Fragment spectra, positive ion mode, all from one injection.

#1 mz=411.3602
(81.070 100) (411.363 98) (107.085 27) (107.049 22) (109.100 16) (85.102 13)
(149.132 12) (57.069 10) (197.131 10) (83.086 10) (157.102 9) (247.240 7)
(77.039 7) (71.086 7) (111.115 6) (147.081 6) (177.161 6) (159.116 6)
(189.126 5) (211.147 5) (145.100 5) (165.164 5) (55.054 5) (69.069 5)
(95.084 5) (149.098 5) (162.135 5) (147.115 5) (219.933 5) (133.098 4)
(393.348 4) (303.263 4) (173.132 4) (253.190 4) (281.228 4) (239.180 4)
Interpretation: Ion formula C29H47O+; adduct and structure open. Class: Steroids and steroid derivatives. Estimated probability 1.00. RT 16.5 min.

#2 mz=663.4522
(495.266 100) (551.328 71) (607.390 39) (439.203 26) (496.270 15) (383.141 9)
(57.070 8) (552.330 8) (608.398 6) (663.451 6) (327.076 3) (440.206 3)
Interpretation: Level 2: Tris(2,4-di-tert-butylphenyl)phosphate | C42H63O4P | [M+H]+ | CC(C)(C)c1ccc(OP(=O)(Oc2ccc(C(C)(C)C)cc2C(C)(C)C)Oc2ccc(C(C)(C)C)cc2C(C)(C)C)c(C(C)(C)C)c1. Belongs to Organic acids and derivatives / Organic phosphoric acids and derivatives. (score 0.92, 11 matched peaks). RT 16.5 min.

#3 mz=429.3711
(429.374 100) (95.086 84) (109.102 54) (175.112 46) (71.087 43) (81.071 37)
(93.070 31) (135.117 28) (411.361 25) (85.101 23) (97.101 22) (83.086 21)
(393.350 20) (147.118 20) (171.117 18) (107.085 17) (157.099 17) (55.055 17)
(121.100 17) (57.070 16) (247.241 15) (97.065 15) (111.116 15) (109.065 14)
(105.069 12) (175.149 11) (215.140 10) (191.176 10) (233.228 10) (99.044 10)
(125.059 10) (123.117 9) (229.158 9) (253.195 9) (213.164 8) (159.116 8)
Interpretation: Likely formula C29H48O2 ([M+H]+, ion C29H49O2+). Class: Steroids and steroid derivatives. Estimated probability 0.93. RT 16.5 min.
Structure candidates for C29H48O2 [M+H]+, most likely first: CCC(CCC(C)C1CCC2C3C(=O)C=C4CC(O)CCC4(C)C3CCC12C)C(C)C: 0.46; Stigmastane-3,6-dione, CCC(CCC(C)C1CCC2C3CC(=O)C4CC(=O)CCC4(C)C3CCC12C)C(C)C: 0.08; CCC(CCC(C)C1CCC2C3C(C=O)=C4CC(O)CCC4(C)C3CCC12C)C(C)C: 0.04; CCC(CCC(C)C1CCC2C3C(=O)C(=O)C4CCCCC4(C)C3CCC12C)C(C)C: 0.03; not listed: 0.39

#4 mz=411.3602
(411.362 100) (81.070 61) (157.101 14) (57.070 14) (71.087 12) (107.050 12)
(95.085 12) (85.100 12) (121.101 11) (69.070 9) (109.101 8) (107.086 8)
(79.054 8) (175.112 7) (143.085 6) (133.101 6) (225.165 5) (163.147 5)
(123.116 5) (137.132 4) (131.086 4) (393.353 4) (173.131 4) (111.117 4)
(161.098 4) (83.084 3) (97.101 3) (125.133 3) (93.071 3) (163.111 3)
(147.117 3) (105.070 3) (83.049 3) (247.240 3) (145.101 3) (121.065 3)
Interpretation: Ion formula C29H47O+; adduct and structure open. Class: Steroids and steroid derivatives. Estimated probability 1.00. RT 16.5 min.

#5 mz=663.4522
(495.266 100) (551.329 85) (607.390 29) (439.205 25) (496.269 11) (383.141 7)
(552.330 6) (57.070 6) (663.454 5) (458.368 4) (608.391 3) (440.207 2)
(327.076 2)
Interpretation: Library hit: Tris(2,4-di-tert-butylphenyl)phosphate; C42H63O4P; [M+H]+; CC(C)(C)c1ccc(OP(=O)(Oc2ccc(C(C)(C)C)cc2C(C)(C)C)Oc2ccc(C(C)(C)C)cc2C(C)(C)C)c(C(C)(C)C)c1. Belongs to Organic phosphoric acids and derivatives. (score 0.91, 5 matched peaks). RT 16.5 min.

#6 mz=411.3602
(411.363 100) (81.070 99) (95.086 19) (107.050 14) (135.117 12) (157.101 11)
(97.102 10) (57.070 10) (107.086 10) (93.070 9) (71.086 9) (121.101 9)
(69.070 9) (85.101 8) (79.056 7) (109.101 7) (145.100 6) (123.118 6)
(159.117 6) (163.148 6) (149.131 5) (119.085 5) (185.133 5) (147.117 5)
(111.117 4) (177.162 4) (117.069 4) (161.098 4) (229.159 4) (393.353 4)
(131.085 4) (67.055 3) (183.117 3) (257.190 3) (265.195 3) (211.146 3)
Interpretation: Ion formula C29H47O+; adduct and structure open. Class: Steroids and steroid derivatives. Estimated probability 1.00. Co-elutes with scan 3, which gives this ion as a fragment: possibly formed in the source. RT 16.5 min.

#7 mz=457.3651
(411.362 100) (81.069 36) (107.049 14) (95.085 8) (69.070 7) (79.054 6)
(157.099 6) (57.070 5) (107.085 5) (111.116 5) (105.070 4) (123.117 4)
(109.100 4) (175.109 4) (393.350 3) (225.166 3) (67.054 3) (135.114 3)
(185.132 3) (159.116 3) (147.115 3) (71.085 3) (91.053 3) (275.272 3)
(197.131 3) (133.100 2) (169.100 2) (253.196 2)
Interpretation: Ion formula C30H49O3+; adduct and structure open. Estimated probability 0.98. RT 16.5 min.

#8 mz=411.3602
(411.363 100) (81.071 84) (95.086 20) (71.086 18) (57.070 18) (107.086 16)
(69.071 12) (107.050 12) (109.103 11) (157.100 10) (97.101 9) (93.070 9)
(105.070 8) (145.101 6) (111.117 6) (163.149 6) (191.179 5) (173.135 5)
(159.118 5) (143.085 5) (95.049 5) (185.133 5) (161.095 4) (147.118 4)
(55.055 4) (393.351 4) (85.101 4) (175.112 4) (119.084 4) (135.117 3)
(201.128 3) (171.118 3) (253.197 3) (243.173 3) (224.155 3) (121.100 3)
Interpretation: Ion formula C29H47O+; adduct and structure open. Class: Steroids and steroid derivatives. Estimated probability 1.00. Possibly an in-source product of scan 3. RT 16.5 min.

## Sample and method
Species: Sandwithia guyanensis
Acquired on: 6520 Quadrupole Time-of-Flight LC/MS
Preparation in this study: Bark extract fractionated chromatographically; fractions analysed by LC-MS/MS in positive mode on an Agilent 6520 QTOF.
Sample: material: bark; fraction: F5
Study: Sandwithia guyanensis extract and fractions
MassIVE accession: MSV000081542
